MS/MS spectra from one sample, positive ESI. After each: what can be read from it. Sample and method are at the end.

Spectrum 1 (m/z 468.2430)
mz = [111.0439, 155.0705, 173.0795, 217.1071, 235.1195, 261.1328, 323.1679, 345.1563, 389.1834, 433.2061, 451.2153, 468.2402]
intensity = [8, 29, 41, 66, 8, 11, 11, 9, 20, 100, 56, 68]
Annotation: Likely formula C20H34O11 ([M+NH4]+, ion C20H38NO11+). Class: Carboxylic acids and derivatives. It comes off at 0.4 min.
Assigned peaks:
m/z 111.0439 C6H7O2+
m/z 155.0705 C8H11O3+
m/z 217.1071 C10H17O5+
m/z 261.1328 C12H21O6+
m/z 323.1679 C14H27O8+ (loss of C6H11NO3)
m/z 433.2061 C20H33O10+ (loss of H2O + NH3)
m/z 451.2153 C20H35O11+ (loss of NH3)
m/z 468.2402 precursor
Possible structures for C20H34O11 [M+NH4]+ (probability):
O=C(O)CCCCC(=O)OCCOCCOC(=O)CCCCC(=O)OCCOCCO (in silico): 11%
other: 89%

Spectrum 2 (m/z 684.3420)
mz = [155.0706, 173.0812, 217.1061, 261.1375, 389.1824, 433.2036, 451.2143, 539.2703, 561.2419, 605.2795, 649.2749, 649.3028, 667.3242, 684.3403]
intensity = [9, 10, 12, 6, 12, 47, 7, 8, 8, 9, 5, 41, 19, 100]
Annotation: Likely formula C30H50O16 ([M+NH4]+, ion C30H54NO16+). Class: Carboxylic acids and derivatives. It comes off at 0.4 min.
Assigned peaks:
m/z 155.0706 C8H11O3+
m/z 173.0812 C8H13O4+
m/z 217.1061 C10H17O5+
m/z 389.1824 C18H29O9+
m/z 433.2036 C20H33O10+
m/z 451.2143 C20H35O11+
m/z 539.2703 C24H43O13+ (loss of C6H11NO3)
m/z 605.2795 C28H45O14+ (loss of C2H9NO2)
m/z 649.3028 C30H49O15+ (loss of H2O + NH3)
m/z 684.3403 precursor
Possible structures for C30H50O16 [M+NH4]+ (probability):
O=C(O)CCCCC(=O)OCCOCCOC(=O)CCCCC(=O)OCCOCCOC(=O)CCCCC(=O)OCCOCCO (in silico): 20%
other: 80%

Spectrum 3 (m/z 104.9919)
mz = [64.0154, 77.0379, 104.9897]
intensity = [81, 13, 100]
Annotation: No annotation. It comes off at 0.4 min.

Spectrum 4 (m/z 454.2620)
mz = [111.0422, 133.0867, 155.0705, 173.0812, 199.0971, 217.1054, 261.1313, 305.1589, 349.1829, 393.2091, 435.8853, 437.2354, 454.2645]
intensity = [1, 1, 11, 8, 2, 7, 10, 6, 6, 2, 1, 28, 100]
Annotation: Likely formula C20H36O10 ([M+NH4]+, ion C20H40NO10+). Class: Carboxylic acids and derivatives. It comes off at 0.4 min.
Assigned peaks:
m/z 133.0867 C6H13O3+
m/z 155.0705 C8H11O3+
m/z 173.0812 C8H13O4+
m/z 199.0971 C10H15O4+
m/z 217.1054 C10H17O5+
m/z 261.1313 C12H21O6+ (loss of C8H19NO4)
m/z 305.1589 C14H25O7+ (loss of C6H15NO3)
m/z 393.2091 C18H33O9+ (loss of C2H7NO)
m/z 437.2354 C20H37O10+ (loss of NH3)
m/z 454.2645 precursor
Possible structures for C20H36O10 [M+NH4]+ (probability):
O=C1CCCCC(=O)OCCOCCOCCOCCOCCOCCOCCO1 (in silico): 15%
other: 85%

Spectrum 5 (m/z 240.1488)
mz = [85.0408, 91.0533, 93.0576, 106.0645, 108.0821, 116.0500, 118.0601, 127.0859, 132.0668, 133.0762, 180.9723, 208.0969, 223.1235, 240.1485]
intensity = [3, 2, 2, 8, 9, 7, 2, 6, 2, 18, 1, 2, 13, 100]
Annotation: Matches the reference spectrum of Ditolylguanidine. Formula C15H17N3, ion [M+H]+, structure Cc1ccccc1N=C(N)Nc1ccccc1C. It comes off at 0.4 min.
Assigned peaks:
m/z 91.0533 C7H7+ (piece *c1ccccc1C)
m/z 106.0645 C7H8N+ (piece *Nc1ccccc1C)
m/z 116.0500 C8H6N+ (loss of C7H12N2)
m/z 133.0762 C8H9N2+ (piece *C(N)=Nc1ccccc1C)
m/z 223.1235 C15H15N2+ (loss of NH3)
m/z 240.1485 precursor

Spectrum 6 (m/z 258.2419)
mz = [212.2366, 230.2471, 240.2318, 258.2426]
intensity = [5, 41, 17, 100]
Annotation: Likely formula C15H31NO2 ([M+H]+, ion C15H32NO2+). It comes off at 1.3 min.
Assigned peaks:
m/z 212.2366 C14H30N+ (loss of CH2O2)
m/z 230.2471 C14H32NO+ (loss of CO)
m/z 240.2318 C15H30NO+ (loss of H2O)
m/z 258.2426 precursor

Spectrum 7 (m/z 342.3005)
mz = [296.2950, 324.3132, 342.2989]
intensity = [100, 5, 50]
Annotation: Ion formula C20H40NO3+; adduct and structure open. Class: Carboxylic acids and derivatives. It comes off at 3.2 min.
Assigned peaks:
m/z 296.2950 C19H38NO+ (loss of CH2O2)
m/z 342.2989 precursor

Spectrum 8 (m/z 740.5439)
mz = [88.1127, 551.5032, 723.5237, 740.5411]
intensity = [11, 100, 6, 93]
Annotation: Tentative composition C38H79NO10P+. It comes off at 5.8 min.
Assigned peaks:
m/z 551.5032 C35H67O4+ (loss of C3H12NO6P)
m/z 740.5411 precursor

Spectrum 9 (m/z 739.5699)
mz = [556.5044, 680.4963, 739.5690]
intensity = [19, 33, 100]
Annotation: Likely formula C40H81N2O6P ([M+Na]+, ion C40H81N2NaO6P+). It comes off at 6.1 min.
Assigned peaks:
m/z 556.5044 C35H67NNaO2+ (loss of C5H14NO4P)
m/z 680.4963 C37H72NNaO6P+ (loss of C3H9N)
m/z 739.5690 precursor

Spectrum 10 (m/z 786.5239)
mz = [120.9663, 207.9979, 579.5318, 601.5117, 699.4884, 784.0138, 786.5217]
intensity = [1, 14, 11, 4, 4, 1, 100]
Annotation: Likely formula C40H78NO10P ([M+Na]+, ion C40H78NNaO10P+). Class: Glycerophospholipids. It comes off at 6.3 min.
Assigned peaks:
m/z 207.9979 C3H8NNaO6P+
m/z 786.5217 precursor

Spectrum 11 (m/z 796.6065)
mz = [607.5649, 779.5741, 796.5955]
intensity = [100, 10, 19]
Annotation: Level 3: PG 36:0 | C42H83O10P | [M+NH4]+. It comes off at 7.0 min.
Assigned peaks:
m/z 607.5649 C39H75O4+ (loss of C3H12NO6P)
m/z 779.5741 C42H84O10P+ (loss of NH3)

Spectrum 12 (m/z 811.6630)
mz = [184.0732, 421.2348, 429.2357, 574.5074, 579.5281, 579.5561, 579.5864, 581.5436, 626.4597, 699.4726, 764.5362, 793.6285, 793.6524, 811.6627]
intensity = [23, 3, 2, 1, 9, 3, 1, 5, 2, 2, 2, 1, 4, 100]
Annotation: sphingomyelin; SM 42:3;O2; C47H91N2O6P; [M+H]+. It comes off at 7.3 min.
Assigned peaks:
m/z 184.0732 C5H15NO4P+
m/z 579.5864 C42H75+
m/z 793.6524 C47H90N2O5P+ (loss of H2O)
m/z 811.6627 precursor

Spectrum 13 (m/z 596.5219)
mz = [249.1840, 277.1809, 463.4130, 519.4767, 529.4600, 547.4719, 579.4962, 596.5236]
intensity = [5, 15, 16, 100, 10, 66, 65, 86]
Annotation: Tentative composition C36H70NO5+. It comes off at 7.3 min.
Assigned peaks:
m/z 249.1840 C16H25O2+
m/z 277.1809 C17H25O3+
m/z 463.4130 C30H55O3+ (loss of C6H15NO2)
m/z 519.4767 C34H63O3+ (loss of C2H7NO2)
m/z 529.4600 C35H61O3+ (loss of CH9NO2)
m/z 547.4719 C35H63O4+ (loss of CH7NO)
m/z 579.4962 C36H67O5+ (loss of NH3)
m/z 596.5236 precursor

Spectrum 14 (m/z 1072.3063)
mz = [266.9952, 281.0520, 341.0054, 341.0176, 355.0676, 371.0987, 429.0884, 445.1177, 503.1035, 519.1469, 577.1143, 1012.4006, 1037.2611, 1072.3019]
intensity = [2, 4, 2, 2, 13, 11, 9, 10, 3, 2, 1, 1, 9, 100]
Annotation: No annotation. It comes off at 7.8 min.

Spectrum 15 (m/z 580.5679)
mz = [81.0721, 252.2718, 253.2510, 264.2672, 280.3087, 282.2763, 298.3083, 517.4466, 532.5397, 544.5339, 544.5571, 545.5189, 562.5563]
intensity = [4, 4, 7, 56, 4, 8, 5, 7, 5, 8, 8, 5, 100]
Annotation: [M+H]+ of Cer 18:1;O2/19:0, C37H73NO3 (rule-based lipid annotation). Double-bond positions are not determined. It comes off at 7.8 min.
Assigned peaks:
m/z 253.2510 C17H33O+
m/z 264.2672 C18H34N+
m/z 298.3083 C19H40NO+
m/z 562.5563 C37H72NO2+ (loss of H2O)

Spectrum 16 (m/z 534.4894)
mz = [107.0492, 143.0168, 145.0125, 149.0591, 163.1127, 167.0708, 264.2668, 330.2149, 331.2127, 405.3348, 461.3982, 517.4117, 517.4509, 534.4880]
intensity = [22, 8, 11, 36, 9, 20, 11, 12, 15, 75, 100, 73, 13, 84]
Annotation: Likely formula C34H60O3 ([M+NH4]+, ion C34H64NO3+). It comes off at 8.0 min.
Assigned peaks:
m/z 107.0492 C7H7O+
m/z 149.0591 C9H9O2+
m/z 167.0708 C9H11O3+
m/z 264.2668 C18H34N+
m/z 405.3348 C26H45O3+ (loss of C8H19N)
m/z 461.3982 C30H53O3+ (loss of C4H11N)
m/z 534.4880 precursor
Possible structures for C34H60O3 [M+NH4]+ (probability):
heptadecyl 3-(3,5-ditert-butyl-4-hydroxyphenyl)propanoate, CCCCCCCCCCCCCCCCCOC(=O)CCc1cc(C(C)(C)C)c(O)c(C(C)(C)C)c1: 48%
other: 52%

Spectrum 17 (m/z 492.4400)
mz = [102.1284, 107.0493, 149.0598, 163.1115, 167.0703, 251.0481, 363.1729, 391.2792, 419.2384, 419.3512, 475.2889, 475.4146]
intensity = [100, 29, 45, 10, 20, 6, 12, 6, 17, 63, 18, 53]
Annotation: Tentative composition C31H58NO3+. It comes off at 8.3 min.
Assigned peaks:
m/z 107.0493 C7H7O+
m/z 149.0598 C9H9O2+
m/z 163.1115 C11H15O+
m/z 167.0703 C9H11O3+
m/z 419.3512 C27H47O3+ (loss of C4H11N)
m/z 475.4146 C31H55O3+ (loss of NH3)

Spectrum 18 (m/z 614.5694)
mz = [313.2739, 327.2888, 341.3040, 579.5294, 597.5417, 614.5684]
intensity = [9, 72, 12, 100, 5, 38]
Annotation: diacylglycerol; DG 17:0_17:0; C37H72O5; [M+NH4]+. It comes off at 8.4 min.
Assigned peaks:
m/z 313.2739 C19H37O3+
m/z 327.2888 C20H39O3+
m/z 341.3040 C21H41O3+
m/z 597.5417 C37H73O5+ (loss of NH3)
m/z 614.5684 precursor

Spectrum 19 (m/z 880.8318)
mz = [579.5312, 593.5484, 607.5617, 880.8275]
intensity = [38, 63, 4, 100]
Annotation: Likely formula C55H106O6 ([M+NH4]+, ion C55H110NO6+). Class: Glycerolipids. It comes off at 11.1 min.
Assigned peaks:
m/z 579.5312 C37H71O4+
m/z 593.5484 C38H73O4+
m/z 607.5617 C39H75O4+
m/z 880.8275 precursor

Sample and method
Source given for the study: Homo sapiens
Study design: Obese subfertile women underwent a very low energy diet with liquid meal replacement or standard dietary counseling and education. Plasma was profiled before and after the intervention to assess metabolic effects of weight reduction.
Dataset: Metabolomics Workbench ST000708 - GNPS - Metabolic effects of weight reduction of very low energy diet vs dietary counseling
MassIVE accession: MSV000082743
